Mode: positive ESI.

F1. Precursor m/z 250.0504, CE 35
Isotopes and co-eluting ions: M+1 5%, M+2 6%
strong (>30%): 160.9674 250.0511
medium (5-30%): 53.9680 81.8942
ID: The ion is C7H17KNO4S+. This ion alone may not settle the call. Observed at 20.6 min.

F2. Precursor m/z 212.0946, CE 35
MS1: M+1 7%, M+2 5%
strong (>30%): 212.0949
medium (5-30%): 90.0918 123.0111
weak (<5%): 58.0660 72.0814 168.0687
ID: The ion is C7H18NO4S+. Observed at 21.4 min.

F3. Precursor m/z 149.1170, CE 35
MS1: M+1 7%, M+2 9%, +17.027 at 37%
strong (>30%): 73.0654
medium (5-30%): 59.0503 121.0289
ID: Ion C7H17O3+, likely [M+H]+ of C7H16O3; structure open. Class: Organooxygen compounds. Observed at 20.4 min.
Ranked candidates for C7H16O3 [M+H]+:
0.21 1-(1-methoxypropan-2-yloxy)propan-2-ol, COCC(C)OCC(C)O
0.03 2-(2-methoxypropoxy)propan-1-ol, COC(C)COC(C)CO
0.76 not listed

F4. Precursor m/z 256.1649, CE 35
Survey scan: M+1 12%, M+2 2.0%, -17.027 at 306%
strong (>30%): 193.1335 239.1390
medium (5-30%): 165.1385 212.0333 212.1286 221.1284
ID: Assigned ions: 239.1390 C12H19N2O3+, 221.1284 C12H17N2O2+, 212.1286 C11H18NO3+, 193.1335 C11H17N2O+, 165.1385 C10H17N2+. Ion C12H22N3O3+, likely [M+NH4]+ of C12H18N2O3; structure open. Observed at 20.4 min.

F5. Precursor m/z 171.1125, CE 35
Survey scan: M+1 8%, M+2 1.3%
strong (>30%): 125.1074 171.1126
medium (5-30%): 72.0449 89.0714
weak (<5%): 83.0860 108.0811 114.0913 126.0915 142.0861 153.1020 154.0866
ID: Peaks explained: 125.1074 C7H13N2+, 89.0714 C3H9N2O+. The ion is C8H15N2O2+. Observed at 21.1 min.
Ranked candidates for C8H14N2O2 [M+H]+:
0.10 1,5-diazecane-2,6-dione, O=C1CCCCNC(=O)CCN1
0.90 not listed

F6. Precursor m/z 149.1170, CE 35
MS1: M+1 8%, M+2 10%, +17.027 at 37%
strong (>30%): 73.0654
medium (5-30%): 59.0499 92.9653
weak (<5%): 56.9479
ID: Peaks explained: 73.0654 C4H9O+, 59.0499 C3H7O+. The ion is C7H17O3+. Class: Organooxygen compounds. Observed at 20.8 min.

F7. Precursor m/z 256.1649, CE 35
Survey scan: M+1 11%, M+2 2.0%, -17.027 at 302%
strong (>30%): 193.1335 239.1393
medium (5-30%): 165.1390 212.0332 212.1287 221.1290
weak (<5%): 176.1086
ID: Ion C12H22N3O3+, likely [M+NH4]+ of C12H18N2O3; structure open. Observed at 21.2 min.

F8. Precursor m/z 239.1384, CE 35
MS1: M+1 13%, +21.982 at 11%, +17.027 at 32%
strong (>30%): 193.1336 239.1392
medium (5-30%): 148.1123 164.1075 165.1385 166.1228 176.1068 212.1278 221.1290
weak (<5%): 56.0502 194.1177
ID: Main product ions: 221.1290 C12H17N2O2+, 212.1278 C11H18NO3+, 193.1336 C11H17N2O+, 165.1385 C10H17N2+. The ion is C12H19N2O3+. Observed at 21.1 min.
Ranked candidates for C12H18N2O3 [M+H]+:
0.04 O=C(O)C1C2CNCC(C2)C2CCCC(=O)N21
0.04 2-amino-6-(2-formyl-5-methylpyrrol-1-yl)hexanoic acid, Cc1ccc(C=O)n1CCCCC(N)C(=O)O (in silico)
0.03 O=C(O)C1CC2(CN1)CC1(CCCC1)NC2=O
0.89 not listed

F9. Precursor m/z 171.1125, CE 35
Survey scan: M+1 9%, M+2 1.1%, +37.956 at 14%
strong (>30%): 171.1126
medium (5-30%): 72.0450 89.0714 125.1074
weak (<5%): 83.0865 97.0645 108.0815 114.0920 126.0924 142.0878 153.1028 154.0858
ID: Assigned ions: 154.0858 C8H12NO2+, 126.0924 C7H12NO+, 125.1074 C7H13N2+, 89.0714 C3H9N2O+, 83.0865 C6H11+, 72.0450 C3H6NO+. The ion is C8H15N2O2+. Observed at 20.3 min.
Ranked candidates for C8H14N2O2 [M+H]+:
0.10 1,5-diazecane-2,6-dione, O=C1CCCCNC(=O)CCN1
0.90 not listed

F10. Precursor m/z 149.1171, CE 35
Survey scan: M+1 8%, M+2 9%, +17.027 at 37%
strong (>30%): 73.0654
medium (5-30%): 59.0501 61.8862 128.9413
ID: Assigned ions: 73.0654 C4H9O+, 59.0501 C3H7O+. The ion is C7H17O3+. Observed at 21.2 min.
Ranked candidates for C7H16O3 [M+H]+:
0.22 1-(1-methoxypropan-2-yloxy)propan-2-ol, COCC(C)OCC(C)O
0.78 not listed

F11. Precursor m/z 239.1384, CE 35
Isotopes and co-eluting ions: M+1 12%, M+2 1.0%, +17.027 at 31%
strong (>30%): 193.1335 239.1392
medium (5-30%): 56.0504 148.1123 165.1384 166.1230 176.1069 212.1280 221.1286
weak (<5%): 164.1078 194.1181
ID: Peaks explained: 212.1280 C11H18NO3+, 193.1335 C11H17N2O+. The ion is C12H19N2O3+. Observed at 20.3 min.
Ranked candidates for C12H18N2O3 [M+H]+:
0.04 O=C(O)C1C2CNCC(C2)C2CCCC(=O)N21
0.04 2-amino-6-(2-formyl-5-methylpyrrol-1-yl)hexanoic acid, Cc1ccc(C=O)n1CCCCC(N)C(=O)O (in silico)
0.03 O=C(O)C1CC2(CN1)CC1(CCCC1)NC2=O
0.89 not listed

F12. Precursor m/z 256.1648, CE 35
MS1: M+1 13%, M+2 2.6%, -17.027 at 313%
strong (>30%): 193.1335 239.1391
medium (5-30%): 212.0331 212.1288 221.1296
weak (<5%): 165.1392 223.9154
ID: Main product ions: 239.1391 C12H19N2O3+, 193.1335 C11H17N2O+. Ion C12H22N3O3+, likely [M+NH4]+ of C12H18N2O3; structure open. Observed at 20.8 min.

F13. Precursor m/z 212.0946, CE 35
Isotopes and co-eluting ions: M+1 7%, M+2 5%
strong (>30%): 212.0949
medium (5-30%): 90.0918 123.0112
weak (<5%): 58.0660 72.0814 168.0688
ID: Fragment formulas: 123.0112 C3H7O3S+, 90.0918 C4H12NO+. The ion is C7H18NO4S+. Observed at 21.0 min.

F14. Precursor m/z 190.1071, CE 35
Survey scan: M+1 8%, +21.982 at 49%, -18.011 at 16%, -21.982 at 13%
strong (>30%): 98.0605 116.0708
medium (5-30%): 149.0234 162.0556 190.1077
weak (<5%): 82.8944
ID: Main product ions: 116.0708 C5H10NO2+, 98.0605 C5H8NO+. The ion is C8H16NO4+. Observed at 21.3 min.

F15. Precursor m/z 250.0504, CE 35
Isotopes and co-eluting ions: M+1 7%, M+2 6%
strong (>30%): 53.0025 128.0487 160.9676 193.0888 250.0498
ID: The ion is C7H17KNO4S+. This ion alone may not settle the call. Observed at 21.0 min.

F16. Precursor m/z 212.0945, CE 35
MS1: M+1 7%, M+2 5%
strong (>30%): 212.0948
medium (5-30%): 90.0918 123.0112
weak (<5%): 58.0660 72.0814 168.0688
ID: Fragment formulas: 168.0688 C5H14NO3S+, 123.0112 C3H7O3S+, 90.0918 C4H12NO+. The ion is C7H18NO4S+. Class: Organic sulfonic acids and derivatives. Observed at 20.6 min.

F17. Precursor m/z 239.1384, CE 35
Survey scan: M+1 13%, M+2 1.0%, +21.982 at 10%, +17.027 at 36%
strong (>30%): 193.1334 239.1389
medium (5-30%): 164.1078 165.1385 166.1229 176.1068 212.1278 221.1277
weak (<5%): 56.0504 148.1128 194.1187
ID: The ion is C12H19N2O3+. Observed at 20.7 min.
Ranked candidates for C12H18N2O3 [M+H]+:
0.04 O=C(O)C1C2CNCC(C2)C2CCCC(=O)N21
0.04 2-amino-6-(2-formyl-5-methylpyrrol-1-yl)hexanoic acid, Cc1ccc(C=O)n1CCCCC(N)C(=O)O (in silico)
0.03 O=C(O)C1CC2(CN1)CC1(CCCC1)NC2=O
0.89 not listed

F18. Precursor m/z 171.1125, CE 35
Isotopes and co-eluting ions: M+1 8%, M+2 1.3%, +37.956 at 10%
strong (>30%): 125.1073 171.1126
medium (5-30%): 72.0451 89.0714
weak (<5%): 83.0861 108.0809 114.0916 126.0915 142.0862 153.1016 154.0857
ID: Assigned ions: 154.0857 C8H12NO2+, 125.1073 C7H13N2+, 89.0714 C3H9N2O+, 72.0451 C3H6NO+. The ion is C8H15N2O2+. Observed at 20.7 min.
Ranked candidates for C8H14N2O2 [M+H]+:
0.10 1,5-diazecane-2,6-dione, O=C1CCCCNC(=O)CCN1
0.90 not listed

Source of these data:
Organism: Mus musculus
Instrument: Thermo Q Exactive Orbitrap
Study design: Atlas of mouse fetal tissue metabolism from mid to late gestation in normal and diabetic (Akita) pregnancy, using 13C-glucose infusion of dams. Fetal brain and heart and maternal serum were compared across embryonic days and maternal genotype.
Health: normal pregnancy (euglycemic)
Genotype: wild type dam
Time: embryonic day 12
Treatment: 13C-glucose infusion of dam for 3 hours
Material: fetal brain
Data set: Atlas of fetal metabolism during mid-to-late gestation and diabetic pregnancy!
